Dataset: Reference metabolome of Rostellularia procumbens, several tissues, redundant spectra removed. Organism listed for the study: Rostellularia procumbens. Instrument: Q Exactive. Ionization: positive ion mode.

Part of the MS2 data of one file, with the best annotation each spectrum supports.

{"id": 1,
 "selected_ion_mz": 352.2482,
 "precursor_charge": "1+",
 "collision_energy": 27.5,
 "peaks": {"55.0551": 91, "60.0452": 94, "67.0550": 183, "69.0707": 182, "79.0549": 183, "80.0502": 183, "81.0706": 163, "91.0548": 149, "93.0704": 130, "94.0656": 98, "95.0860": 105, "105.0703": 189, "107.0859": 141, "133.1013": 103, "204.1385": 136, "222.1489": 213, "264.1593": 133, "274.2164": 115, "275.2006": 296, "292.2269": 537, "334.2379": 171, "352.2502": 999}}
Ion formula C20H34NO4+; adduct and structure open.
Peak assignments: m/z 55.0551 C4H7+ | m/z 60.0452 C2H6NO+ | m/z 67.0550 C5H7+ | m/z 69.0707 C5H9+ | m/z 79.0549 C6H7+ | m/z 80.0502 C5H6N+ | m/z 81.0706 C6H9+ | m/z 91.0548 C7H7+ | m/z 93.0704 C7H9+ | m/z 94.0656 C6H8N+ | m/z 95.0860 C7H11+ | m/z 105.0703 C8H9+ | m/z 107.0859 C8H11+ | m/z 133.1013 C10H13+ | m/z 204.1385 C13H18NO+ | m/z 222.1489 C13H20NO2+ | m/z 264.1593 C15H22NO3+ loss of C5H12O | m/z 274.2164 C18H28NO+ loss of C2H6O3 | m/z 275.2006 C18H27O2+ loss of C2H7NO2 | m/z 292.2269 C18H30NO2+ loss of C2H4O2 | m/z 334.2379 C20H32NO3+ loss of H2O | m/z 352.2502 precursor

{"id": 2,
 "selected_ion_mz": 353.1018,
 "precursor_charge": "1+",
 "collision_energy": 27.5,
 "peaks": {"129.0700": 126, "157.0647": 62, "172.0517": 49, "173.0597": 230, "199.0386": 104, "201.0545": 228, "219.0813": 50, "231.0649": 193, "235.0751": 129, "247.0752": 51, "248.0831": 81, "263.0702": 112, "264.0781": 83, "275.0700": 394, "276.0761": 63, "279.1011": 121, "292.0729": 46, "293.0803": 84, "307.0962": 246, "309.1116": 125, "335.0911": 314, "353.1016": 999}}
Ion formula C20H17O6+; adduct and structure open.
Peak assignments: m/z 129.0700 C10H9+ | m/z 157.0647 C11H9O+ | m/z 172.0517 C11H8O2+• | m/z 173.0597 C11H9O2+ | m/z 199.0386 C12H7O3+ | m/z 201.0545 C12H9O3+ | m/z 219.0813 C16H11O+ | m/z 231.0649 C13H11O4+ | m/z 235.0751 C16H11O2+ | m/z 247.0752 C17H11O2+ | m/z 248.0831 C17H12O2+• | m/z 263.0702 C17H11O3+ loss of C3H6O3 | m/z 264.0781 C17H12O3+• | m/z 275.0700 C18H11O3+ loss of C2H6O3 | m/z 279.1011 C18H15O3+ loss of C2H2O3 | m/z 292.0729 C18H12O4+• | m/z 293.0803 C18H13O4+ loss of C2H4O2 | m/z 307.0962 C19H15O4+ loss of CH2O2 | m/z 309.1116 C19H17O4+ loss of CO2 | m/z 335.0911 C20H15O5+ loss of H2O | m/z 353.1016 precursor

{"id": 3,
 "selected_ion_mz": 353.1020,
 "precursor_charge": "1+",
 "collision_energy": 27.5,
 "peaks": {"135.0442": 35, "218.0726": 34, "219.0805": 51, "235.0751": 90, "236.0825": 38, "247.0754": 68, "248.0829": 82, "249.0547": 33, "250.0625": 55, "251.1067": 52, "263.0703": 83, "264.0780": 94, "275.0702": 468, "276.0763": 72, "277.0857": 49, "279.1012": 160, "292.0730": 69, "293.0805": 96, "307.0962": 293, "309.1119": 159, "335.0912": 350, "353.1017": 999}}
Likely formula C20H16O6 ([M+H]+, ion C20H17O6+).
Peak assignments: m/z 135.0442 C8H7O2+ | m/z 219.0805 C16H11O+ | m/z 235.0751 C16H11O2+ | m/z 247.0754 C17H11O2+ | m/z 248.0829 C17H12O2+• | m/z 249.0547 C16H9O3+ | m/z 250.0625 C16H10O3+• | m/z 251.1067 C17H15O2+ | m/z 263.0703 C17H11O3+ loss of C3H6O3 | m/z 264.0780 C17H12O3+• | m/z 275.0702 C18H11O3+ loss of C2H6O3 | m/z 277.0857 C18H13O3+ loss of C2H4O3 | m/z 279.1012 C18H15O3+ loss of C2H2O3 | m/z 292.0730 C18H12O4+• | m/z 293.0805 C18H13O4+ loss of C2H4O2 | m/z 307.0962 C19H15O4+ loss of CH2O2 | m/z 309.1119 C19H17O4+ loss of CO2 | m/z 335.0912 C20H15O5+ loss of H2O | m/z 353.1017 precursor

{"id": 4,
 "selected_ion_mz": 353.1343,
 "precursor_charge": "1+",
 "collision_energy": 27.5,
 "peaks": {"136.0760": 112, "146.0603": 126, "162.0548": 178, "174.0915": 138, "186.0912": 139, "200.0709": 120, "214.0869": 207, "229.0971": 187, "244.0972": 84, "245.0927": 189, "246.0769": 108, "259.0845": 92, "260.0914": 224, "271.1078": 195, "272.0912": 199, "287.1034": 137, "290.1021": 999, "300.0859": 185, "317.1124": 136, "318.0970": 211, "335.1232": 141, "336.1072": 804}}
Ion formula C16H21N2O7+; adduct and structure open.
Peak assignments: m/z 136.0760 C8H10NO+ | m/z 146.0603 C9H8NO+ | m/z 162.0548 C9H8NO2+ | m/z 174.0915 C11H12NO+ | m/z 186.0912 C12H12NO+ | m/z 200.0709 C12H10NO2+ | m/z 214.0869 C13H12NO2+ | m/z 229.0971 C13H13N2O2+ | m/z 244.0972 C14H14NO3+ | m/z 245.0927 C13H13N2O3+ | m/z 246.0769 C13H12NO4+ | m/z 260.0914 C14H14NO4+ loss of C2H7NO3 | m/z 271.1078 C15H15N2O3+ loss of CH6O4 | m/z 272.0912 C15H14NO4+ loss of CH7NO3 | m/z 287.1034 C15H15N2O4+ loss of CH6O3 | m/z 290.1021 C15H16NO5+ loss of CH5NO2 | m/z 318.0970 C16H16NO6+ loss of H2O + NH3 | m/z 335.1232 C16H19N2O6+ loss of H2O | m/z 336.1072 C16H18NO7+ loss of NH3

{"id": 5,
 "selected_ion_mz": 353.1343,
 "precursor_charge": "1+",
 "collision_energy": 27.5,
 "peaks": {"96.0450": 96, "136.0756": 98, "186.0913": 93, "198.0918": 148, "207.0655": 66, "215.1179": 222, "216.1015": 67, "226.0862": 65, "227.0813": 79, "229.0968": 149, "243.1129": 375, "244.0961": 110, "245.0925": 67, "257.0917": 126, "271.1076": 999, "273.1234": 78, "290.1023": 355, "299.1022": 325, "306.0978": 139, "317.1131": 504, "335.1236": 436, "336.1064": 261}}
Likely formula C16H20N2O7 ([M+H]+, ion C16H21N2O7+).
Peak assignments: m/z 96.0450 C5H6NO+ | m/z 136.0756 C8H10NO+ | m/z 186.0913 C12H12NO+ | m/z 198.0918 C13H12NO+ | m/z 207.0655 C11H11O4+ | m/z 215.1179 C13H15N2O+ | m/z 216.1015 C13H14NO2+ | m/z 226.0862 C14H12NO2+ | m/z 227.0813 C13H11N2O2+ | m/z 229.0968 C13H13N2O2+ | m/z 243.1129 C14H15N2O2+ | m/z 245.0925 C13H13N2O3+ | m/z 257.0917 C14H13N2O3+ loss of C2H8O4 | m/z 271.1076 C15H15N2O3+ loss of CH6O4 | m/z 273.1234 C15H17N2O3+ loss of CH4O4 | m/z 290.1023 C15H16NO5+ loss of CH5NO2 | m/z 299.1022 C16H15N2O4+ loss of 3 H2O | m/z 306.0978 C15H16NO6+ loss of CH5NO | m/z 317.1131 C16H17N2O5+ loss of 2 H2O | m/z 335.1236 C16H19N2O6+ loss of H2O

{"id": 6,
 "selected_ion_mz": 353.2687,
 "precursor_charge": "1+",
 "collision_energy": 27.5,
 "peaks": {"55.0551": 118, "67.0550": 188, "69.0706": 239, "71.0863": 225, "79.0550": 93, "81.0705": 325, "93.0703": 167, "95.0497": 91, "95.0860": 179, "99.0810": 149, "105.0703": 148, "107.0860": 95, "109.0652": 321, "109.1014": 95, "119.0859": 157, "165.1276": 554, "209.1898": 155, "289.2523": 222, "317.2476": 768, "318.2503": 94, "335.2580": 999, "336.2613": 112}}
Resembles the [M+H-H2O]+ spectrum of FA 18:2;O3 (m/z 311.2217); the precursor differs by +C3H6. That gives C21H37O4+. The link is tentative.
Peak assignments: m/z 55.0551 C4H7+ | m/z 67.0550 C5H7+ | m/z 69.0706 C5H9+ | m/z 79.0550 C6H7+ | m/z 81.0705 C6H9+ | m/z 93.0703 C7H9+ | m/z 95.0497 C6H7O+ | m/z 95.0860 C7H11+ | m/z 105.0703 C8H9+ | m/z 107.0860 C8H11+ | m/z 109.0652 C7H9O+ | m/z 109.1014 C8H13+ | m/z 119.0859 C9H11+ | m/z 165.1276 C11H17O+ | m/z 317.2476 C21H33O2+ loss of 2 H2O | m/z 335.2580 C21H35O3+ loss of H2O

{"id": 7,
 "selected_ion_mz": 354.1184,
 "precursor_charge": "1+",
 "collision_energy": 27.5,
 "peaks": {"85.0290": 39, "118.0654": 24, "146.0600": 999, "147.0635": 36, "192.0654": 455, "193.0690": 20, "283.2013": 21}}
Ion formula C16H20NO8+; adduct and structure open.
Peak assignments: m/z 146.0600 C9H8NO+ | m/z 192.0654 C10H10NO3+

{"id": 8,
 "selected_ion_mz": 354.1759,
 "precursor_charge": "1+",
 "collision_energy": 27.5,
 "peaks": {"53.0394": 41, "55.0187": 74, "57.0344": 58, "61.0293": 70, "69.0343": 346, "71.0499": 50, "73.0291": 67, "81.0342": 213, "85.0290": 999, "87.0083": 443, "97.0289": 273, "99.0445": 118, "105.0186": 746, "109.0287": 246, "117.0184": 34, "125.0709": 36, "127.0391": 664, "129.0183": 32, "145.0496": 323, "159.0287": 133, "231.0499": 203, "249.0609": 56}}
Likely formula C14H24O9 ([M+NH4]+, ion C14H28NO9+). Likely class: Fatty Acyls.
Peak assignments: m/z 53.0394 C4H5+ | m/z 55.0187 C3H3O+ | m/z 57.0344 C3H5O+ | m/z 61.0293 C2H5O2+ | m/z 69.0343 C4H5O+ | m/z 71.0499 C4H7O+ | m/z 73.0291 C3H5O2+ | m/z 81.0342 C5H5O+ | m/z 85.0290 C4H5O2+ | m/z 87.0083 C3H3O3+ | m/z 97.0289 C5H5O2+ | m/z 99.0445 C5H7O2+ | m/z 105.0186 C3H5O4+ | m/z 109.0287 C6H5O2+ | m/z 127.0391 C6H7O3+ | m/z 145.0496 C6H9O4+ | m/z 159.0287 C6H7O5+
Structure candidates for C14H24O9 [M+NH4]+, most likely first: CC(C)CCOC1OC(COC(=O)CC(=O)O)C(O)C(O)C1O (in silico) (7%) | CCCCCOC1OC(COC(=O)CC(=O)O)C(O)C(O)C1O (in silico) (5%) | something else (88%)

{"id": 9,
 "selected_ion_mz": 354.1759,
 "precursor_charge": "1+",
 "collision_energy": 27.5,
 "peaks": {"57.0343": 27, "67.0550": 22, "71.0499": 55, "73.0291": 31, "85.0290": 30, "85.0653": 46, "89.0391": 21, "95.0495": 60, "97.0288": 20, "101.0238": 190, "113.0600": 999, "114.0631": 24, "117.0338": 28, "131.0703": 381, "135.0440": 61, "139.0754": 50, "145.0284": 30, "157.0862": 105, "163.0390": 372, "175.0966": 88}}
Likely formula C14H24O9 ([M+NH4]+, ion C14H28NO9+).
Peak assignments: m/z 71.0499 C4H7O+ | m/z 85.0653 C5H9O+ | m/z 95.0495 C6H7O+ | m/z 101.0238 C4H5O3+ | m/z 113.0600 C6H9O2+ | m/z 131.0703 C6H11O3+ | m/z 135.0440 C8H7O2+ | m/z 139.0754 C8H11O2+ | m/z 157.0862 C8H13O3+ | m/z 163.0390 C9H7O3+ | m/z 175.0966 C8H15O4+

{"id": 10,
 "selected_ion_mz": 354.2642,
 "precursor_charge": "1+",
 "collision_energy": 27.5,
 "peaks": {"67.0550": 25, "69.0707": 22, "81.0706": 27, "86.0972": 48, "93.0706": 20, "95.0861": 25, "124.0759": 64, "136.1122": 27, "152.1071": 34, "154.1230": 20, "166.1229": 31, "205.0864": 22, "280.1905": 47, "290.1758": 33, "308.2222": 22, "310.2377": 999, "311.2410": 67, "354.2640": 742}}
Ion formula C20H36NO4+; adduct and structure open.
Peak assignments: m/z 86.0972 C5H12N+ | m/z 124.0759 C7H10NO+ | m/z 280.1905 C16H26NO3+ loss of C4H10O | m/z 310.2377 C18H32NO3+ loss of C2H4O | m/z 354.2640 precursor

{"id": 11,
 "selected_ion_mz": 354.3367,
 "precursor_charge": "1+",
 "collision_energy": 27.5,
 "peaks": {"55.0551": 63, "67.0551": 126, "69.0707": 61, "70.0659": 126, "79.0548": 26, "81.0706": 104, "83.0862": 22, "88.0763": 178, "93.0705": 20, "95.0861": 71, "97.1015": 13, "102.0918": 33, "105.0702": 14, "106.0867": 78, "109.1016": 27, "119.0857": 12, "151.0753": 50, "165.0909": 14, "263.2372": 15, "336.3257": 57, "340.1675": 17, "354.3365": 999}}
Ion formula C22H44NO2+; adduct and structure open.
Peak assignments: m/z 55.0551 C4H7+ | m/z 67.0551 C5H7+ | m/z 69.0707 C5H9+ | m/z 70.0659 C4H8N+ | m/z 79.0548 C6H7+ | m/z 81.0706 C6H9+ | m/z 83.0862 C6H11+ | m/z 88.0763 C4H10NO+ | m/z 93.0705 C7H9+ | m/z 95.0861 C7H11+ | m/z 97.1015 C7H13+ | m/z 102.0918 C5H12NO+ | m/z 105.0702 C8H9+ | m/z 106.0867 C4H12NO2+ | m/z 109.1016 C8H13+ | m/z 119.0857 C9H11+ | m/z 336.3257 C22H42NO+ loss of H2O | m/z 354.3365 precursor
Structure candidates for C22H43NO2 [M+H]+, most likely first: CCCCCC=CCC=CCCCCCCCCN(CCO)CCO (32%) | something else (68%)

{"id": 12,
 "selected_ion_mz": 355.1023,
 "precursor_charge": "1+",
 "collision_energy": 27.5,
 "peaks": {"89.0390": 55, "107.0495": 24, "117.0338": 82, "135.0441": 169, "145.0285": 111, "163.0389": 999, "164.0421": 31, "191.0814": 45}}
C16H18O9, seen as [M+H]+. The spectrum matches Chlorogenic Acid, O=C(C=Cc1ccc(O)c(O)c1)OC1CC(O)(C(=O)O)CC(O)C1O (MSI level 2). Alternative with the same formula: Cryptochlorogenic acid (O=C(C=Cc1ccc(O)c(O)c1)OC1C(O)CC(O)(C(=O)O)CC1O). Compound class: Organooxygen compounds.
Peak assignments: m/z 89.0390 C7H5+ | m/z 107.0495 C7H7O+ | m/z 117.0338 C8H5O+ | m/z 135.0441 C8H7O2+ | m/z 145.0285 C9H5O2+ | m/z 163.0389 C9H7O3+

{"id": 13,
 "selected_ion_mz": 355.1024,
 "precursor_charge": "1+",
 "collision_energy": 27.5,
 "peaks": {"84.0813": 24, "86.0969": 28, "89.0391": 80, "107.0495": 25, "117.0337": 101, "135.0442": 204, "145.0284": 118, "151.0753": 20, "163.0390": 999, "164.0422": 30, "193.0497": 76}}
[M+H]+ of Chlorogenic Acid (C16H18O9); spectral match. O=C(C=Cc1ccc(O)c(O)c1)OC1CC(O)(C(=O)O)CC(O)C1O The spectrum does not separate it from Cryptochlorogenic acid (O=C(C=Cc1ccc(O)c(O)c1)OC1C(O)CC(O)(C(=O)O)CC1O). Class: Organic oxygen compounds / Organooxygen compounds.
Peak assignments: m/z 89.0391 C7H5+ | m/z 107.0495 C7H7O+ | m/z 117.0337 C8H5O+ | m/z 135.0442 C8H7O2+ | m/z 145.0284 C9H5O2+ | m/z 163.0390 C9H7O3+

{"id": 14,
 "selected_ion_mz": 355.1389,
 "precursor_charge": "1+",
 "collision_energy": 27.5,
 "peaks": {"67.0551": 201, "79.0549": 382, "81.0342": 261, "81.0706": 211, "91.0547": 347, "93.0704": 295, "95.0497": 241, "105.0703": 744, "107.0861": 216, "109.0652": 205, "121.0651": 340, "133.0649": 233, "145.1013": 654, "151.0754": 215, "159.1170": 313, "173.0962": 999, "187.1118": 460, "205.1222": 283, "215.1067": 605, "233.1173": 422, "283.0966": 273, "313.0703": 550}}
Likely formula C17H22O8 ([M+H]+, ion C17H23O8+).
Peak assignments: m/z 67.0551 C5H7+ | m/z 79.0549 C6H7+ | m/z 81.0342 C5H5O+ | m/z 81.0706 C6H9+ | m/z 91.0547 C7H7+ | m/z 93.0704 C7H9+ | m/z 95.0497 C6H7O+ | m/z 105.0703 C8H9+ | m/z 107.0861 C8H11+ | m/z 109.0652 C7H9O+ | m/z 121.0651 C8H9O+ | m/z 133.0649 C9H9O+ | m/z 145.1013 C11H13+ | m/z 151.0754 C9H11O2+ | m/z 159.1170 C12H15+ | m/z 173.0962 C12H13O+ | m/z 187.1118 C13H15O+ | m/z 205.1222 C13H17O2+ | m/z 215.1067 C14H15O2+ | m/z 233.1173 C14H17O3+ | m/z 283.0966 C17H15O4+ loss of H8O4

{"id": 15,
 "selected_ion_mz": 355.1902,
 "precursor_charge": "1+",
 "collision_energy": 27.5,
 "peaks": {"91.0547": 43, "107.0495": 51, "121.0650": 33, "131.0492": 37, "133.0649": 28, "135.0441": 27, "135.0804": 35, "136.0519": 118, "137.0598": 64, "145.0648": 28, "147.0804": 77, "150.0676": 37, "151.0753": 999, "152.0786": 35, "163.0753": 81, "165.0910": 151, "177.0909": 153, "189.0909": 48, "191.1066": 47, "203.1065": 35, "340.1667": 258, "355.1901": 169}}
Ion formula C22H27O4+; adduct and structure open.
Peak assignments: m/z 91.0547 C7H7+ | m/z 107.0495 C7H7O+ | m/z 136.0519 C8H8O2+• | m/z 137.0598 C8H9O2+ | m/z 147.0804 C10H11O+ | m/z 151.0753 C9H11O2+ | m/z 163.0753 C10H11O2+ | m/z 165.0910 C10H13O2+ | m/z 177.0909 C11H13O2+ | m/z 189.0909 C12H13O2+ | m/z 191.1066 C12H15O2+ | m/z 340.1667 C21H24O4+• | m/z 355.1901 precursor

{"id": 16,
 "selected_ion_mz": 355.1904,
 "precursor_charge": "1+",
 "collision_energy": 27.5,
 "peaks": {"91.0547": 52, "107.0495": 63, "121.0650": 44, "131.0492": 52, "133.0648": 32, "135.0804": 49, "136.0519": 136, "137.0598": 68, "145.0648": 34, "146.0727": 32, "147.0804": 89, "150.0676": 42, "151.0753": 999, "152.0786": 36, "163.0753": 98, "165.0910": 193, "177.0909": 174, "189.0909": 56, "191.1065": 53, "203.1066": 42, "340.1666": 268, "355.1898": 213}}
Ion formula C22H27O4+; adduct and structure open.
Peak assignments: m/z 91.0547 C7H7+ | m/z 107.0495 C7H7O+ | m/z 121.0650 C8H9O+ | m/z 131.0492 C9H7O+ | m/z 135.0804 C9H11O+ | m/z 136.0519 C8H8O2+• | m/z 137.0598 C8H9O2+ | m/z 147.0804 C10H11O+ | m/z 151.0753 C9H11O2+ | m/z 163.0753 C10H11O2+ | m/z 165.0910 C10H13O2+ | m/z 177.0909 C11H13O2+ | m/z 189.0909 C12H13O2+ | m/z 191.1065 C12H15O2+ | m/z 203.1066 C13H15O2+ | m/z 340.1666 C21H24O4+• | m/z 355.1898 precursor

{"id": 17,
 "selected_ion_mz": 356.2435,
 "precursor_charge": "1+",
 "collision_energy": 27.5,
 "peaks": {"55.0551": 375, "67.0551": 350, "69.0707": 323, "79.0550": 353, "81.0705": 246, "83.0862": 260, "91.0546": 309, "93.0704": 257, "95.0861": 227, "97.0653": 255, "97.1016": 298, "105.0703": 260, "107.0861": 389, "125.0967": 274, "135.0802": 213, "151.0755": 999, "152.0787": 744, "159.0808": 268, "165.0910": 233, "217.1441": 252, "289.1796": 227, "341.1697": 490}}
Ion formula C19H34NO5+; adduct and structure open.
Peak assignments: m/z 55.0551 C4H7+ | m/z 67.0551 C5H7+ | m/z 69.0707 C5H9+ | m/z 79.0550 C6H7+ | m/z 81.0705 C6H9+ | m/z 83.0862 C6H11+ | m/z 91.0546 C7H7+ | m/z 93.0704 C7H9+ | m/z 95.0861 C7H11+ | m/z 97.0653 C6H9O+ | m/z 97.1016 C7H13+ | m/z 105.0703 C8H9+ | m/z 107.0861 C8H11+ | m/z 125.0967 C8H13O+ | m/z 135.0802 C9H11O+ | m/z 151.0755 C9H11O2+ | m/z 159.0808 C11H11O+ | m/z 165.0910 C10H13O2+ | m/z 217.1441 C11H21O4+ | m/z 289.1796 C18H25O3+ loss of CH9NO2

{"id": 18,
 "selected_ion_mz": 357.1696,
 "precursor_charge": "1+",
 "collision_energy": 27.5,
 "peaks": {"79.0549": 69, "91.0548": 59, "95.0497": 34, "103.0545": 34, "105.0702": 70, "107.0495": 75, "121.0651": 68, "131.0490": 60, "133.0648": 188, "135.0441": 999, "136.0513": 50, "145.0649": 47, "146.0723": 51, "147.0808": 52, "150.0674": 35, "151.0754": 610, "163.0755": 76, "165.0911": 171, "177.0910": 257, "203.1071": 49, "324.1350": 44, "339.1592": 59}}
Ion formula C21H25O5+; adduct and structure open.
Peak assignments: m/z 79.0549 C6H7+ | m/z 91.0548 C7H7+ | m/z 105.0702 C8H9+ | m/z 107.0495 C7H7O+ | m/z 121.0651 C8H9O+ | m/z 131.0490 C9H7O+ | m/z 133.0648 C9H9O+ | m/z 135.0441 C8H7O2+ | m/z 145.0649 C10H9O+ | m/z 147.0808 C10H11O+ | m/z 151.0754 C9H11O2+ | m/z 163.0755 C10H11O2+ | m/z 165.0911 C10H13O2+ | m/z 177.0910 C11H13O2+ | m/z 203.1071 C13H15O2+ | m/z 339.1592 C21H23O4+ loss of H2O

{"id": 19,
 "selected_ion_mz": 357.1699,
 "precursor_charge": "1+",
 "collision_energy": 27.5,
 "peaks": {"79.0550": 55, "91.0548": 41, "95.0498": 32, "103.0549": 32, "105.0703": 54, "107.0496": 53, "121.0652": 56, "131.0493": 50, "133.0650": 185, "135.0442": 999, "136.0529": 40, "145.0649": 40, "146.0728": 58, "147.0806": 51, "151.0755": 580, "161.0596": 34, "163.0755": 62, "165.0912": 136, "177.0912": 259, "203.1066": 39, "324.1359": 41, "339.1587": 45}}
Ion formula C21H25O5+; adduct and structure open.
Peak assignments: m/z 79.0550 C6H7+ | m/z 91.0548 C7H7+ | m/z 105.0703 C8H9+ | m/z 107.0496 C7H7O+ | m/z 121.0652 C8H9O+ | m/z 131.0493 C9H7O+ | m/z 133.0650 C9H9O+ | m/z 135.0442 C8H7O2+ | m/z 145.0649 C10H9O+ | m/z 147.0806 C10H11O+ | m/z 151.0755 C9H11O2+ | m/z 163.0755 C10H11O2+ | m/z 165.0912 C10H13O2+ | m/z 177.0912 C11H13O2+ | m/z 339.1587 C21H23O4+ loss of H2O

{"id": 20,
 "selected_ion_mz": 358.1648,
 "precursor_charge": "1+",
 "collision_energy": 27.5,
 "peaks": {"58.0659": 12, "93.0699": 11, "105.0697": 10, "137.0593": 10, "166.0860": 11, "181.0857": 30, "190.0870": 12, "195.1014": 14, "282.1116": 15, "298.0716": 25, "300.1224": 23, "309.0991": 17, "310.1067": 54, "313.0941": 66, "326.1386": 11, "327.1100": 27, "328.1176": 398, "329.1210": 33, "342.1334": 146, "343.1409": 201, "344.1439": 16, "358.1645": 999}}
Ion formula C20H24NO5+; adduct and structure open.
Peak assignments: m/z 181.0857 C10H13O3+ | m/z 300.1224 C17H18NO4+ loss of C3H6O | m/z 328.1176 C18H18NO5+ loss of C2H6 | m/z 342.1334 C19H20NO5+ loss of CH4 | m/z 343.1409 C19H21NO5+• | m/z 358.1645 precursor

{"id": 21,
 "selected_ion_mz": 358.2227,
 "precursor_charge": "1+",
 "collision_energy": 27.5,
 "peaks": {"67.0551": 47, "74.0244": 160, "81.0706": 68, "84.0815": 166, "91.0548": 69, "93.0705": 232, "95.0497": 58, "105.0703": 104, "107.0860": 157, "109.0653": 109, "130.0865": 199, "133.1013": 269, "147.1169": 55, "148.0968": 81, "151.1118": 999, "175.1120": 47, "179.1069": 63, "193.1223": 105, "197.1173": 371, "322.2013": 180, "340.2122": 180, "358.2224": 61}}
Likely formula C18H31NO6 ([M+H]+, ion C18H32NO6+).
Peak assignments: m/z 67.0551 C5H7+ | m/z 74.0244 C2H4NO2+ | m/z 81.0706 C6H9+ | m/z 84.0815 C5H10N+ | m/z 91.0548 C7H7+ | m/z 93.0705 C7H9+ | m/z 95.0497 C6H7O+ | m/z 105.0703 C8H9+ | m/z 107.0860 C8H11+ | m/z 109.0653 C7H9O+ | m/z 130.0865 C6H12NO2+ | m/z 133.1013 C10H13+ | m/z 147.1169 C11H15+ | m/z 148.0968 C6H14NO3+ | m/z 151.1118 C10H15O+ | m/z 175.1120 C12H15O+ | m/z 179.1069 C11H15O2+ | m/z 193.1223 C12H17O2+ | m/z 197.1173 C11H17O3+ | m/z 322.2013 C18H28NO4+ loss of 2 H2O | m/z 340.2122 C18H30NO5+ loss of H2O | m/z 358.2224 precursor

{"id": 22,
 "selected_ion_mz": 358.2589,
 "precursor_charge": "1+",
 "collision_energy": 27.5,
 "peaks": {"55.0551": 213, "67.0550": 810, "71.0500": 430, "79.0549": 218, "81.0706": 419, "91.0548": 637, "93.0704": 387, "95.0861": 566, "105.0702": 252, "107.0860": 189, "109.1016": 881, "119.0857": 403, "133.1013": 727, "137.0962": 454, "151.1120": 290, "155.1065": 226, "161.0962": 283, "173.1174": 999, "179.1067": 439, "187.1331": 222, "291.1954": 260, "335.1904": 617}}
Ion formula C19H36NO5+; adduct and structure open.
Peak assignments: m/z 55.0551 C4H7+ | m/z 67.0550 C5H7+ | m/z 71.0500 C4H7O+ | m/z 79.0549 C6H7+ | m/z 81.0706 C6H9+ | m/z 91.0548 C7H7+ | m/z 93.0704 C7H9+ | m/z 95.0861 C7H11+ | m/z 105.0702 C8H9+ | m/z 107.0860 C8H11+ | m/z 109.1016 C8H13+ | m/z 119.0857 C9H11+ | m/z 133.1013 C10H13+ | m/z 137.0962 C9H13O+ | m/z 151.1120 C10H15O+ | m/z 155.1065 C9H15O2+ | m/z 161.0962 C11H13O+ | m/z 173.1174 C9H17O3+ | m/z 179.1067 C11H15O2+ | m/z 187.1331 C10H19O3+ | m/z 291.1954 C18H27O3+ loss of CH9NO2

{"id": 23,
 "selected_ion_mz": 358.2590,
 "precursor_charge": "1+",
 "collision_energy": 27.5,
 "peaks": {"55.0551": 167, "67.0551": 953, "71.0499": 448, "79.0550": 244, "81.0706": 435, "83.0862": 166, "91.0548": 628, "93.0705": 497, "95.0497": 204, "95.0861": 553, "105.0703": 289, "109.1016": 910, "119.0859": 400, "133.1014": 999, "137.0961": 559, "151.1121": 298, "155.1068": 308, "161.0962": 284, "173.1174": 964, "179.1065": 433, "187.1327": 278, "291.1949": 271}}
Ion formula C19H36NO5+; adduct and structure open.
Peak assignments: m/z 55.0551 C4H7+ | m/z 67.0551 C5H7+ | m/z 71.0499 C4H7O+ | m/z 79.0550 C6H7+ | m/z 81.0706 C6H9+ | m/z 83.0862 C6H11+ | m/z 91.0548 C7H7+ | m/z 93.0705 C7H9+ | m/z 95.0497 C6H7O+ | m/z 95.0861 C7H11+ | m/z 105.0703 C8H9+ | m/z 109.1016 C8H13+ | m/z 119.0859 C9H11+ | m/z 133.1014 C10H13+ | m/z 137.0961 C9H13O+ | m/z 151.1121 C10H15O+ | m/z 155.1068 C9H15O2+ | m/z 161.0962 C11H13O+ | m/z 173.1174 C9H17O3+ | m/z 179.1065 C11H15O2+ | m/z 187.1327 C10H19O3+ | m/z 291.1949 C18H27O3+ loss of CH9NO2

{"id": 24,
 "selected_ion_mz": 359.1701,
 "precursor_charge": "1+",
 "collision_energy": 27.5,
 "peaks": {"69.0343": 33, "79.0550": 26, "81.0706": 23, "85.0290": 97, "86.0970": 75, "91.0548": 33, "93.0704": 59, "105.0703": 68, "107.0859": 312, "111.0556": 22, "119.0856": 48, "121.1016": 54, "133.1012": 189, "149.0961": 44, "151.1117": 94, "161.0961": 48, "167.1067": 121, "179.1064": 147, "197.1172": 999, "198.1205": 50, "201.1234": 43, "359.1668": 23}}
Likely formula C17H26O8 ([M+H]+, ion C17H27O8+).
Peak assignments: m/z 85.0290 C4H5O2+ | m/z 93.0704 C7H9+ | m/z 105.0703 C8H9+ | m/z 107.0859 C8H11+ | m/z 119.0856 C9H11+ | m/z 121.1016 C9H13+ | m/z 133.1012 C10H13+ | m/z 149.0961 C10H13O+ | m/z 151.1117 C10H15O+ | m/z 161.0961 C11H13O+ | m/z 167.1067 C10H15O2+ | m/z 179.1064 C11H15O2+ | m/z 197.1172 C11H17O3+ | m/z 359.1668 precursor

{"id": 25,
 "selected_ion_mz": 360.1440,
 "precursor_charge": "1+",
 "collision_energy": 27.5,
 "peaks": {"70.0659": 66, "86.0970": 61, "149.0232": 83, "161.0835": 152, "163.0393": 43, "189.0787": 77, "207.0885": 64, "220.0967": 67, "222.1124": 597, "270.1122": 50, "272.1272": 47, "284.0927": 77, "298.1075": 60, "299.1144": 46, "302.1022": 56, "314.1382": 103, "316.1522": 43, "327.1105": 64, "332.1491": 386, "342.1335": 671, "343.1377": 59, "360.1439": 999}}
Likely formula C19H21NO6 ([M+H]+, ion C19H22NO6+).
Peak assignments: m/z 70.0659 C4H8N+ | m/z 86.0970 C5H12N+ | m/z 149.0232 C8H5O3+ | m/z 161.0835 C10H11NO+• | m/z 163.0393 C9H7O3+ | m/z 189.0787 C11H11NO2+• | m/z 220.0967 C12H14NO3+ | m/z 222.1124 C12H16NO3+ | m/z 270.1122 C16H16NO3+ loss of C3H6O3 | m/z 284.0927 C16H14NO4+ loss of C3H8O2 | m/z 298.1075 C17H16NO4+ loss of C2H6O2 | m/z 302.1022 C16H16NO5+ loss of C3H6O | m/z 314.1382 C18H20NO4+ loss of CH2O2 | m/z 332.1491 C18H22NO5+ loss of CO | m/z 342.1335 C19H20NO5+ loss of H2O | m/z 360.1439 precursor
